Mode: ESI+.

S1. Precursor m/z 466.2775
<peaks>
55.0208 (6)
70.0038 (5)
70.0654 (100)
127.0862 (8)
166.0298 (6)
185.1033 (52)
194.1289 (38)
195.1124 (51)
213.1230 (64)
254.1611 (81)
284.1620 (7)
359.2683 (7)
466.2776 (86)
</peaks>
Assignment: Ion C21H36N7O5+, likely [M+H]+ of C21H35N7O5; structure open. Likely class: Polypeptides. (p = 0.96). RT 88 s.
Peak assignments: 70.0654 C4H8N+; 127.0862 C6H11N2O+; 185.1033 C7H13N4O2+; 194.1289 C10H16N3O+; 195.1124 C10H15N2O2+; 213.1230 C10H17N2O3+; 254.1611 C11H20N5O2+; 466.2776 C21H36N7O5+ precursor
Chance of each structure for C21H35N7O5 [M+H]+: N=C(N)NCCCC(NC(=O)C1CCCN1)C(=O)N1CCCC1C(=O)N1CCCC1C(=O)O (in silico) 0.19; N=C(N)NCCCC(N)C(=O)N1CCCC1C(=O)N1CCCC1C(=O)N1CCCC1C(=O)O (in silico) 0.03; not listed 0.78

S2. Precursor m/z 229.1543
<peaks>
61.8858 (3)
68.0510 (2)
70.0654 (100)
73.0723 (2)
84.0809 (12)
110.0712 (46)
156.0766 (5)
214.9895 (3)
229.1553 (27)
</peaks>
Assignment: Ion C11H21N2O3+, likely [M+H]+ of C11H20N2O3; structure open. Likely class: Carboxylic acids and derivatives. (p = 0.98). RT 94 s.
Peak assignments: 70.0654 C4H8N+; 84.0809 C5H10N+; 229.1553 C11H21N2O3+ precursor

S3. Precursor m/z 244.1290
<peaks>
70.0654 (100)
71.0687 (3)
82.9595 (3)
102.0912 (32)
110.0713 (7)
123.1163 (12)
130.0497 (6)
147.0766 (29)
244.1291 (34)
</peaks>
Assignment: Ion formula C10H18N3O4+; adduct and structure open. Likely class: Carboxylic acids and derivatives. (p = 1.00). RT 95 s.
Peak assignments: 70.0654 C4H8N+; 102.0912 C5H12NO+; 110.0713 C5H8N3+; 123.1163 C9H15+; 130.0497 C5H8NO3+; 147.0766 C5H11N2O3+ (C5H7NO lost); 244.1291 C10H18N3O4+ precursor

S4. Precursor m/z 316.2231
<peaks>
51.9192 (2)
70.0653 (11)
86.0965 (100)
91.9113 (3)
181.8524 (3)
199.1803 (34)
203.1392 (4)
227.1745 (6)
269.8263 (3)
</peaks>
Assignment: Ion C15H30N3O4+, likely [M+H]+ of C15H29N3O4; structure open. Likely class: Polypeptides. (p = 0.99). RT 110 s.
Peak assignments: 70.0653 C4H8N+; 86.0965 C5H12N+; 199.1803 C11H23N2O+; 227.1745 C12H23N2O2+ (C3H7NO2 lost)
Chance of each structure for C15H29N3O4 [M+H]+: Ile-Ile-Ala, CCC(C)C(N)C(=O)NC(C(=O)NC(C)C(=O)O)C(C)CC 0.09; Leu-Leu-Ala, CC(C)CC(N)C(=O)NC(CC(C)C)C(=O)NC(C)C(=O)O 0.06; Ile-Leu-Ala, CCC(C)C(N)C(=O)NC(CC(C)C)C(=O)NC(C)C(=O)O 0.06; Leu-Ile-Ala, CCC(C)C(NC(=O)C(N)CC(C)C)C(=O)NC(C)C(=O)O 0.05; not listed 0.74

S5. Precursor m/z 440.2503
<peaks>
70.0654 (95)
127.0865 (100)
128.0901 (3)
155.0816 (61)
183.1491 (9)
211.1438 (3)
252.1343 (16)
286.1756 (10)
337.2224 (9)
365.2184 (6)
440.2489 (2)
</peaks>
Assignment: Ion C20H34N5O6+, likely [M+H]+ of C20H33N5O6; structure open. Likely class: Polypeptides. (p = 1.00). RT 112 s.
Peak assignments: 70.0654 C4H8N+; 127.0865 C6H11N2O+; 155.0816 C7H11N2O2+; 183.1491 C10H19N2O+; 252.1343 C12H18N3O3+; 286.1756 C13H24N3O4+; 337.2224 C17H29N4O3+; 365.2184 C18H29N4O4+ (C2H5NO2 lost); 440.2489 C20H34N5O6+ precursor
Chance of each structure for C20H33N5O6 [M+H]+: CCC(C)C(NC(=O)C1CCCN1C(=O)C1CCCN1C(=O)CN)C(=O)NCC(=O)O (in silico) 0.08; CC(C)CC(NC(=O)C1CCCN1C(=O)C1CCCN1C(=O)CN)C(=O)NCC(=O)O (in silico) 0.04; not listed 0.88

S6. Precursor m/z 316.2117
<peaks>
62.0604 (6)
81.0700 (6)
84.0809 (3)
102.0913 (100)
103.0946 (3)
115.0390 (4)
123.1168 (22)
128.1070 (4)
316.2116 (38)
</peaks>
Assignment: Ion C16H30NO5+, likely [M+H]+ of C16H29NO5; structure open. Likely class: Fatty Acyls. (p = 0.92). RT 125 s.
Peak assignments: 62.0604 C2H8NO+; 81.0700 C6H9+; 102.0913 C5H12NO+; 123.1168 C9H15+; 316.2116 C16H30NO5+ precursor
Chance of each structure for C16H29NO5 [M+H]+: COC(=O)CCC(=O)OCCN1C(C)(C)CC(O)CC1(C)C 0.11; CC1(C)CC(OC(=O)CCCC(=O)O)CC(C)(C)N1CCO (in silico) 0.03; COC(=O)CCC(=O)OC1CC(C)(C)N(CCO)C(C)(C)C1 (in silico) 0.03; not listed 0.83

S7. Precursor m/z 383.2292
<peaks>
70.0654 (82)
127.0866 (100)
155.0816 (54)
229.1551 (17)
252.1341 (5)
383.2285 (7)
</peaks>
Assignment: Ion C18H31N4O5+, likely [M+H]+ of C18H30N4O5; structure open. Likely class: Polypeptides. (p = 1.00). RT 133 s.
Peak assignments: 70.0654 C4H8N+; 127.0866 C6H11N2O+; 155.0816 C7H11N2O2+; 229.1551 C11H21N2O3+; 252.1341 C12H18N3O3+; 383.2285 C18H31N4O5+ precursor
Chance of each structure for C18H30N4O5 [M+H]+: CC(C)CC(NC(=O)C1CCCN1C(=O)C1CCCN1C(=O)CN)C(=O)O (in silico) 0.10; CCC(C)C(NC(=O)C1CCCN1C(=O)C1CCCN1C(=O)CN)C(=O)O (in silico) 0.06; not listed 0.84

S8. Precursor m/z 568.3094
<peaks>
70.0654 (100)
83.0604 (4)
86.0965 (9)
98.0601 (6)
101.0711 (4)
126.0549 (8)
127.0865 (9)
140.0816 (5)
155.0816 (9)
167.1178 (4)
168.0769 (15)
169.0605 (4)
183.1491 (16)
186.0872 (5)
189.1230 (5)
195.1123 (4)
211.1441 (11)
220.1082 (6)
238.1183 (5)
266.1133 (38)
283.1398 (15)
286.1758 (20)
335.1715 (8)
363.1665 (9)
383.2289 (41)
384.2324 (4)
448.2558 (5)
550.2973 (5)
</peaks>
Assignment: Ion C25H42N7O8+, likely [M+H]+ of C25H41N7O8; structure open. Likely class: Polypeptides. (p = 0.94). RT 134 s.
Peak assignments: 70.0654 C4H8N+; 83.0604 C4H7N2+; 86.0965 C5H12N+; 98.0601 C5H8NO+; 126.0549 C6H8NO2+; 127.0865 C6H11N2O+; 140.0816 C6H10N3O+; 155.0816 C7H11N2O2+; 168.0769 C7H10N3O2+; 183.1491 C10H19N2O+; 186.0872 C7H12N3O3+; 189.1230 C8H17N2O3+; 211.1441 C11H19N2O2+; 220.1082 C11H14N3O2+; 238.1183 C11H16N3O3+; 266.1133 C12H16N3O4+; 286.1758 C13H24N3O4+; 363.1665 C17H23N4O5+; 383.2289 C18H31N4O5+; 448.2558 C22H34N5O5+; 550.2973 C25H40N7O7+ (H2O lost)

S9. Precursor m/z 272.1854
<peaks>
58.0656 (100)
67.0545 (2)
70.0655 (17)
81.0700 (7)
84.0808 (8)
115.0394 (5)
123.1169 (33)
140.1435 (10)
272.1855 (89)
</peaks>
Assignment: Ion C14H26NO4+, likely [M+H]+ of C14H25NO4; structure open. Likely class: Fatty Acyls. (p = 0.97). RT 135 s.
Peak assignments: 58.0656 C3H8N+; 70.0655 C4H8N+; 81.0700 C6H9+; 84.0808 C5H10N+; 115.0394 C5H7O3+; 123.1169 C9H15+; 140.1435 C9H18N+; 272.1855 C14H26NO4+ precursor
Chance of each structure for C14H25NO4 [M+H]+: COC(=O)CCC(=O)OC1CC(C)(C)NC(C)(C)C1 0.25; CC1(C)CC(OC(=O)CCCC(=O)O)CC(C)(C)N1 0.23; CC(CC(=O)OC1CC(C)(C)NC(C)(C)C1)C(=O)O 0.04; not listed 0.48

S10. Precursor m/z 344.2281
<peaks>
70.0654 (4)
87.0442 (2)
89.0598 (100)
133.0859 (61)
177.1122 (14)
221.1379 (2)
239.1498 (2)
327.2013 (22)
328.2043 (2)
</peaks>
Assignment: [M+NH4]+ of C14H30O8: heptaethylene glycol, OCCOCCOCCOCCOCCOCCOCCO. Likely class: Organooxygen compounds. (p = 0.96). RT 136 s.
Peak assignments: 89.0598 C4H9O2+; 133.0859 C6H13O3+; 177.1122 C8H17O4+; 327.2013 C14H31O8+ (NH3 lost)
Chance of each structure for C14H30O8 [M+NH4]+: heptaethylene glycol, OCCOCCOCCOCCOCCOCCOCCO 0.96; not listed 0.04

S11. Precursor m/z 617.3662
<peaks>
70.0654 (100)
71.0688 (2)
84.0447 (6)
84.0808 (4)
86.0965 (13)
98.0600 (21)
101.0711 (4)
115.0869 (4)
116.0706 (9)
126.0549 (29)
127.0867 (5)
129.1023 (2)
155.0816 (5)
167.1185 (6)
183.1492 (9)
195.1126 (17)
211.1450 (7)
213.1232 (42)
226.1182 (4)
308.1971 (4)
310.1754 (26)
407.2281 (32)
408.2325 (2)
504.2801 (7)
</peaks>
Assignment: Ion C31H49N6O7+, likely [M+H]+ of C31H48N6O7; structure open. (p = 0.98). RT 143 s.
Peak assignments: 70.0654 C4H8N+; 84.0447 C4H6NO+; 86.0965 C5H12N+; 98.0600 C5H8NO+; 101.0711 C4H9N2O+; 116.0706 C5H10NO2+; 126.0549 C6H8NO2+; 127.0867 C6H11N2O+; 155.0816 C7H11N2O2+; 167.1185 C9H15N2O+; 183.1492 C10H19N2O+; 195.1126 C10H15N2O2+; 211.1450 C11H19N2O2+; 213.1232 C10H17N2O3+; 226.1182 C10H16N3O3+; 308.1971 C16H26N3O3+; 310.1754 C15H24N3O4+; 407.2281 C20H31N4O5+; 504.2801 C25H38N5O6+
Chance of each structure for C31H48N6O7 [M+H]+: CC(C)CC(N)C(=O)N1CCCC1C(=O)N1CCCC1C(=O)N1CCCC1C(=O)N1CCCC1C(=O)N1CCCC1C(=O)O 0.23; CCC(C)C(N)C(=O)N1CCCC1C(=O)N1CCCC1C(=O)N1CCCC1C(=O)N1CCCC1C(=O)N1CCCC1C(=O)O (in silico) 0.12; not listed 0.65

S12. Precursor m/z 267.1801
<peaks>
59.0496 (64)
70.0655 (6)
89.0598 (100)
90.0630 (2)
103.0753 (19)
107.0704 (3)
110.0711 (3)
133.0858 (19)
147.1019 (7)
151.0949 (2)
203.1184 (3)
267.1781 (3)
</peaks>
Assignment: Ion C12H27O6+, likely [M+H]+ of C12H26O6; structure open. Likely class: Organooxygen compounds. (p = 0.99). RT 145 s.
Peak assignments: 59.0496 C3H7O+; 89.0598 C4H9O2+; 103.0753 C5H11O2+; 133.0858 C6H13O3+; 147.1019 C7H15O3+; 267.1781 C12H27O6+ precursor
Chance of each structure for C12H26O6 [M+H]+: CC(O)COCCOCCOCCOCC(C)O 0.08; CC(CO)OCCOCCOCCOC(C)CO 0.05; OCCCOCCOCCOCCOCCCO 0.05; CC(CO)OCC(C)OCCOCCOCCO (in silico) 0.04; CC(O)COC(C)COCCOCCOCCO (in silico) 0.03; not listed 0.75

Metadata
Organism: Homo sapiens
MS platform: Q Exactive
Time: 10:00 h
Extract: 80% methanol
Material: saliva
Study: SEED - Saliva Dataset
Tags: saliva, human, SEED
MassIVE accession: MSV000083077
